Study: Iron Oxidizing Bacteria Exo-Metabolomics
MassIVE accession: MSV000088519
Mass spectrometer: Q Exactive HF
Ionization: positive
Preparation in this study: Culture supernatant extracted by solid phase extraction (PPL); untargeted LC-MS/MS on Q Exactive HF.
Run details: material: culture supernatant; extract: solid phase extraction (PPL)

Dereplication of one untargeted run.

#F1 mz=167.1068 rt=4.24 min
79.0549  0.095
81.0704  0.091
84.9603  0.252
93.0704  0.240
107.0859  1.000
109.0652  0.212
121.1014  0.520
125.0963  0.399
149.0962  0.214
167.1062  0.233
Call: The ion is C10H15O2+.
Assigned peaks: 167.1062 C10H15O2+ precursor; 149.0962 C10H13O+; 125.0963 C8H13O+; 121.1014 C9H13+; 109.0652 C7H9O+; 107.0859 C8H11+; 93.0704 C7H9+; 81.0704 C6H9+; 79.0549 C6H7+

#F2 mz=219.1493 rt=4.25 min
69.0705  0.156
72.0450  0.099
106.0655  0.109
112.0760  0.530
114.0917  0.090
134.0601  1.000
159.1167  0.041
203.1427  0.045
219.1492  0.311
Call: Ion C13H19N2O+, likely [M+H]+ of C13H18N2O; structure open.
Possible structures for C13H18N2O [M+H]+ (probability): N-methyl-N-phenylpiperidine-1-carboxamide, CN(C(=O)N1CCCCC1)c1ccccc1 (0.16); something else (0.84)
Assigned peaks: 219.1492 C13H19N2O+ precursor; 159.1167 C12H15+; 134.0601 C8H8NO+; 114.0917 C6H12NO+; 112.0760 C6H10NO+; 106.0655 C7H8N+; 72.0450 C3H6NO+; 69.0705 C5H9+

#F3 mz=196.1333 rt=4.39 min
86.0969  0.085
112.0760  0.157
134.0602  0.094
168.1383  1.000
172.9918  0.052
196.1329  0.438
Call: The ion is C11H18NO2+.
Assigned peaks: 196.1329 C11H18NO2+ precursor; 168.1383 C10H18NO+; 134.0602 C8H8NO+; 112.0760 C6H10NO+; 86.0969 C5H12N+

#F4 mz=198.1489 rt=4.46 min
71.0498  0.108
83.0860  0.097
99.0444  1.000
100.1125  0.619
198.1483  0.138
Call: The ion is C11H20NO2+.
Assigned peaks: 198.1483 C11H20NO2+ precursor; 100.1125 C6H14N+; 99.0444 C5H7O2+; 83.0860 C6H11+; 71.0498 C4H7O+

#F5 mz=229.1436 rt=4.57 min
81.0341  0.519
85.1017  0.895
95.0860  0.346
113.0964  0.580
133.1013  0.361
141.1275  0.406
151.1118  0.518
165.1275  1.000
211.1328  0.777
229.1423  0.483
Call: Ion C12H21O4+, likely [M+H]+ of C12H20O4; structure open.
Assigned peaks: 229.1423 C12H21O4+ precursor; 211.1328 C12H19O3+; 165.1275 C11H17O+; 151.1118 C10H15O+; 141.1275 C9H17O+; 133.1013 C10H13+; 113.0964 C7H13O+; 95.0860 C7H11+; 85.1017 C6H13+; 81.0341 C5H5O+

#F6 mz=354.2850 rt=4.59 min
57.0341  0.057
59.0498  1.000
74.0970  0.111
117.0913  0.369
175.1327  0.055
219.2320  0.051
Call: Ion C17H40NO6+, likely [M+NH4]+ of C17H36O6; structure open.
Possible structures for C17H36O6 [M+NH4]+ (probability): CCOCC(C)OCC(C)OCC(C)OCC(C)OCC(C)O (0.46); CCOC(C)COC(C)COC(C)COC(C)COC(C)CO (0.29); something else (0.25)
Assigned peaks: 175.1327 C9H19O3+; 117.0913 C6H13O2+; 59.0498 C3H7O+; 57.0341 C3H5O+

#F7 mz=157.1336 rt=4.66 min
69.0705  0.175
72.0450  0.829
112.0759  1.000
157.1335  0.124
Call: Ion C8H17N2O+, likely [M+H]+ of C8H16N2O; structure open.
Possible structures for C8H16N2O [M+H]+ (probability): N,N-dimethylpiperidine-1-carboxamide, CN(C)C(=O)N1CCCCC1 (0.43); something else (0.57)
Assigned peaks: 157.1335 C8H17N2O+ precursor; 112.0759 C6H10NO+; 72.0450 C3H6NO+; 69.0705 C5H9+

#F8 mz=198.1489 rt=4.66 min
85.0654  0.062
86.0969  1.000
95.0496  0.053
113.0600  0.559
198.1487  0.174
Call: The ion is C11H20NO2+.
Assigned peaks: 198.1487 C11H20NO2+ precursor; 113.0600 C6H9O2+; 95.0496 C6H7O+; 86.0969 C5H12N+; 85.0654 C5H9O+

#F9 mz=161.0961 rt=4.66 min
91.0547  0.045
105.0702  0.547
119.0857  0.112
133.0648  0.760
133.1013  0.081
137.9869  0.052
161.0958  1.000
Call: The ion is C11H13O+.
Assigned peaks: 161.0958 C11H13O+ precursor; 133.1013 C10H13+; 133.0648 C9H9O+; 119.0857 C9H11+; 105.0702 C8H9+; 91.0547 C7H7+

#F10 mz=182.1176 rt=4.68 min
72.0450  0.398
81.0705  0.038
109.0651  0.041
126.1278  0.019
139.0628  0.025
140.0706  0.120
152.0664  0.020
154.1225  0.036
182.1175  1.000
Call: The ion is C10H16NO2+.
Assigned peaks: 182.1175 C10H16NO2+ precursor; 154.1225 C9H16NO+; 140.0706 C7H10NO2+; 126.1278 C8H16N+; 109.0651 C7H9O+; 81.0705 C6H9+; 72.0450 C3H6NO+

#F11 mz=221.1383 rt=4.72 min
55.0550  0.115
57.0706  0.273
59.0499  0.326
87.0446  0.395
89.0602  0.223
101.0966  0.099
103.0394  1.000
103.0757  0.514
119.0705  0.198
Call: Ion C10H21O5+, likely [M+H]+ of C10H20O5; structure open.
Possible structures for C10H20O5 [M+H]+ (probability): 2-[2-(2-butoxyethoxy)ethoxy]acetic acid, CCCCOCCOCCOCC(=O)O (0.34); something else (0.66)
Assigned peaks: 119.0705 C5H11O3+; 103.0757 C5H11O2+; 103.0394 C4H7O3+; 101.0966 C6H13O+; 89.0602 C4H9O2+; 87.0446 C4H7O2+; 59.0499 C3H7O+; 57.0706 C4H9+; 55.0550 C4H7+

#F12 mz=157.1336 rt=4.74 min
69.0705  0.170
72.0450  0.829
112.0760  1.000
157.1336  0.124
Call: Ion C8H17N2O+, likely [M+H]+ of C8H16N2O; structure open.
Possible structures for C8H16N2O [M+H]+ (probability): N,N-dimethylpiperidine-1-carboxamide, CN(C)C(=O)N1CCCCC1 (0.43); something else (0.57)
Assigned peaks: 157.1336 C8H17N2O+ precursor; 112.0760 C6H10NO+; 72.0450 C3H6NO+; 69.0705 C5H9+

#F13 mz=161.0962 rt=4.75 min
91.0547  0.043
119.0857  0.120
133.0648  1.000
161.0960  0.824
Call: The ion is C11H13O+.
Assigned peaks: 161.0960 C11H13O+ precursor; 133.0648 C9H9O+; 119.0857 C9H11+; 91.0547 C7H7+

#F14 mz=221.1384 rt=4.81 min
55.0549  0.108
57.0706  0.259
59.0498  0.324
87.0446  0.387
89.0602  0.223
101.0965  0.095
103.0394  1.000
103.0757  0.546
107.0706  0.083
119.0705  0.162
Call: Ion C10H21O5+, likely [M+H]+ of C10H20O5; structure open.
Possible structures for C10H20O5 [M+H]+ (probability): 2-[2-(2-butoxyethoxy)ethoxy]acetic acid, CCCCOCCOCCOCC(=O)O (0.34); something else (0.66)
Assigned peaks: 119.0705 C5H11O3+; 107.0706 C4H11O3+; 103.0757 C5H11O2+; 103.0394 C4H7O3+; 101.0965 C6H13O+; 89.0602 C4H9O2+; 87.0446 C4H7O2+; 59.0498 C3H7O+; 57.0706 C4H9+; 55.0549 C4H7+

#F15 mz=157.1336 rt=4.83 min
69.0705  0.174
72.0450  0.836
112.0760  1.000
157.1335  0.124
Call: Ion C8H17N2O+, likely [M+H]+ of C8H16N2O; structure open.
Possible structures for C8H16N2O [M+H]+ (probability): N,N-dimethylpiperidine-1-carboxamide, CN(C)C(=O)N1CCCCC1 (0.43); something else (0.57)
Assigned peaks: 157.1335 C8H17N2O+ precursor; 112.0760 C6H10NO+; 72.0450 C3H6NO+; 69.0705 C5H9+

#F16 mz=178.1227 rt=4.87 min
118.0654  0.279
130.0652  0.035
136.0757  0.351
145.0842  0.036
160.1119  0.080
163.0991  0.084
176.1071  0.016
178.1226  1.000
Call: Ion C11H16NO+, likely [M+H]+ of C11H15NO; structure open.
Assigned peaks: 178.1226 C11H16NO+ precursor; 163.0991 C10H13NO+•; 160.1119 C11H14N+; 136.0757 C8H10NO+; 130.0652 C9H8N+; 118.0654 C8H8N+

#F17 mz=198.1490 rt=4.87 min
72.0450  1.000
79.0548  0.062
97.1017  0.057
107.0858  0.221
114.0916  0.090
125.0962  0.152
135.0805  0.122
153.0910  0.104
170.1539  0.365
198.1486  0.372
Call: The ion is C11H20NO2+.
Assigned peaks: 198.1486 C11H20NO2+ precursor; 170.1539 C10H20NO+; 153.0910 C9H13O2+; 135.0805 C9H11O+; 125.0962 C8H13O+; 114.0916 C6H12NO+; 107.0858 C8H11+; 97.1017 C7H13+; 79.0548 C6H7+; 72.0450 C3H6NO+

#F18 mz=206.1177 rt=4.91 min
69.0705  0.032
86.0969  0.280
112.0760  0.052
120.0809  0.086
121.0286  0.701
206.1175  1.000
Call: Ion C12H16NO2+, likely [M+H]+ of C12H15NO2; structure open.
Possible structures for C12H15NO2 [M+H]+ (probability): (2-hydroxyphenyl)-piperidin-1-ylmethanone, O=C(c1ccccc1O)N1CCCCC1 (0.36); something else (0.64)
Assigned peaks: 206.1175 C12H16NO2+ precursor; 121.0286 C7H5O2+; 120.0809 C8H10N+; 112.0760 C6H10NO+; 86.0969 C5H12N+; 69.0705 C5H9+

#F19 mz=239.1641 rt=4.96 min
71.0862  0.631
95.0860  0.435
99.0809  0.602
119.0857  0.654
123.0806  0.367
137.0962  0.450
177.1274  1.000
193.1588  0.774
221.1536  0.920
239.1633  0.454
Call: The ion is C14H23O3+.
Assigned peaks: 239.1633 C14H23O3+ precursor; 221.1536 C14H21O2+; 193.1588 C13H21O+; 177.1274 C12H17O+; 137.0962 C9H13O+; 123.0806 C8H11O+; 119.0857 C9H11+; 99.0809 C6H11O+; 95.0860 C7H11+; 71.0862 C5H11+

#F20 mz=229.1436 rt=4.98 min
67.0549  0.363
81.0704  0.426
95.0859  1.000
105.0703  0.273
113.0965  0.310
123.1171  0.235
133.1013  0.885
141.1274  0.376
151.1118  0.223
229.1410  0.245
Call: The ion is C12H21O4+.
Assigned peaks: 151.1118 C10H15O+; 141.1274 C9H17O+; 133.1013 C10H13+; 123.1171 C9H15+; 113.0965 C7H13O+; 105.0703 C8H9+; 95.0859 C7H11+; 81.0704 C6H9+; 67.0549 C5H7+

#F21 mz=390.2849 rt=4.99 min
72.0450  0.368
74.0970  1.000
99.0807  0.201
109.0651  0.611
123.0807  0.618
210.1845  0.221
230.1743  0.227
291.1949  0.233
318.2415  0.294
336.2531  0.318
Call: Ion C20H40NO6+, likely [M+H]+ of C20H39NO6; structure open.
Assigned peaks: 123.0807 C8H11O+; 109.0651 C7H9O+; 99.0807 C6H11O+; 74.0970 C4H12N+; 72.0450 C3H6NO+

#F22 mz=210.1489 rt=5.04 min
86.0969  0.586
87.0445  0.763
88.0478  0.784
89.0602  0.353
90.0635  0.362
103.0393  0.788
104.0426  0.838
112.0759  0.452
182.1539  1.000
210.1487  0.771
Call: The ion is C12H20NO2+.
Assigned peaks: 210.1487 C12H20NO2+ precursor; 182.1539 C11H20NO+; 112.0759 C6H10NO+; 87.0445 C4H7O2+; 86.0969 C5H12N+

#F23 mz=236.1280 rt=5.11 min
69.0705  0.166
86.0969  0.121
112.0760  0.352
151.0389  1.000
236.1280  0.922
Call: Ion C13H18NO3+, likely [M+H]+ of C13H17NO3; structure open.
Possible structures for C13H17NO3 [M+H]+ (probability): (4-hydroxy-3-methoxyphenyl)-piperidin-1-ylmethanone, COc1cc(C(=O)N2CCCCC2)ccc1O (in silico) (0.19); something else (0.81)
Assigned peaks: 236.1280 C13H18NO3+ precursor; 151.0389 C8H7O3+; 112.0760 C6H10NO+; 86.0969 C5H12N+; 69.0705 C5H9+

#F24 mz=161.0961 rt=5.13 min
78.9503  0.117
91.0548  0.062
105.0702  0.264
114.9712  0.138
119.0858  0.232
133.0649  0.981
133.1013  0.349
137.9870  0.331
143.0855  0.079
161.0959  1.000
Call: The ion is C11H13O+.
Possible structures for C11H14O2 [M+H-H2O]+ (probability): 3-(4-ethylphenyl)propanoic Acid, CCc1ccc(CCC(=O)O)cc1 (0.05); Ethyl 3-phenylpropionate, CCOC(=O)CCc1ccccc1 (0.05); something else (0.90)
Assigned peaks: 161.0959 C11H13O+ precursor; 143.0855 C11H11+; 133.1013 C10H13+; 133.0649 C9H9O+; 119.0858 C9H11+; 105.0702 C8H9+; 91.0548 C7H7+

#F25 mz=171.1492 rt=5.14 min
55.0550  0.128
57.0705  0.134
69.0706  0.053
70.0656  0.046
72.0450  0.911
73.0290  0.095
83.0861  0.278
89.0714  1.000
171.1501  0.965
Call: Ion C9H19N2O+, likely [M+H]+ of C9H18N2O; structure open.
Possible structures for C9H18N2O [M+H]+ (probability): 3-Cyclohexyl-1,1-dimethylurea, CN(C)C(=O)NC1CCCCC1 (0.49); something else (0.51)
Assigned peaks: 171.1501 C9H19N2O+ precursor; 89.0714 C3H9N2O+; 83.0861 C6H11+; 72.0450 C3H6NO+; 70.0656 C4H8N+; 69.0706 C5H9+; 57.0705 C4H9+; 55.0550 C4H7+

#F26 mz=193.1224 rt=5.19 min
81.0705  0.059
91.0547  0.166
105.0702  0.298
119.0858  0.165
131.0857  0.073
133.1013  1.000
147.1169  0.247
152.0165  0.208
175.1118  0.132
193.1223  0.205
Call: The ion is C12H17O2+.
Assigned peaks: 193.1223 C12H17O2+ precursor; 175.1118 C12H15O+; 147.1169 C11H15+; 133.1013 C10H13+; 131.0857 C10H11+; 119.0858 C9H11+; 105.0702 C8H9+; 91.0547 C7H7+; 81.0705 C6H9+

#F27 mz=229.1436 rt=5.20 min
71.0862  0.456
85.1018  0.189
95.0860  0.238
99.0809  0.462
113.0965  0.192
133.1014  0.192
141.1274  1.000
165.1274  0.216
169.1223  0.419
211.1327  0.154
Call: The ion is C12H21O4+.
Assigned peaks: 211.1327 C12H19O3+; 169.1223 C10H17O2+; 165.1274 C11H17O+; 141.1274 C9H17O+; 133.1014 C10H13+; 113.0965 C7H13O+; 99.0809 C6H11O+; 95.0860 C7H11+; 85.1018 C6H13+; 71.0862 C5H11+

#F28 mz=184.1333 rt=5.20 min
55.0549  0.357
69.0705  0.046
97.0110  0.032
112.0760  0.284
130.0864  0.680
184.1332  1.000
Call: The ion is C10H18NO2+.
Assigned peaks: 184.1332 C10H18NO2+ precursor; 130.0864 C6H12NO2+; 112.0760 C6H10NO+; 69.0705 C5H9+; 55.0549 C4H7+

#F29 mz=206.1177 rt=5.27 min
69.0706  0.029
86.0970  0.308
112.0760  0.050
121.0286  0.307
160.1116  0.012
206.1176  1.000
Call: Ion C12H16NO2+, likely [M+H]+ of C12H15NO2; structure open.
Possible structures for C12H15NO2 [M+H]+ (probability): (2-hydroxyphenyl)-piperidin-1-ylmethanone, O=C(c1ccccc1O)N1CCCCC1 (0.36); something else (0.64)
Assigned peaks: 206.1176 C12H16NO2+ precursor; 160.1116 C11H14N+; 121.0286 C7H5O2+; 112.0760 C6H10NO+; 86.0970 C5H12N+; 69.0706 C5H9+

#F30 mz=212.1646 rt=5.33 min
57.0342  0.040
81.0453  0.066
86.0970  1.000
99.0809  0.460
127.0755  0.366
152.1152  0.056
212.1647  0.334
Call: The ion is C12H22NO2+.
Assigned peaks: 212.1647 C12H22NO2+ precursor; 127.0755 C7H11O2+; 99.0809 C6H11O+; 86.0970 C5H12N+; 57.0342 C3H5O+
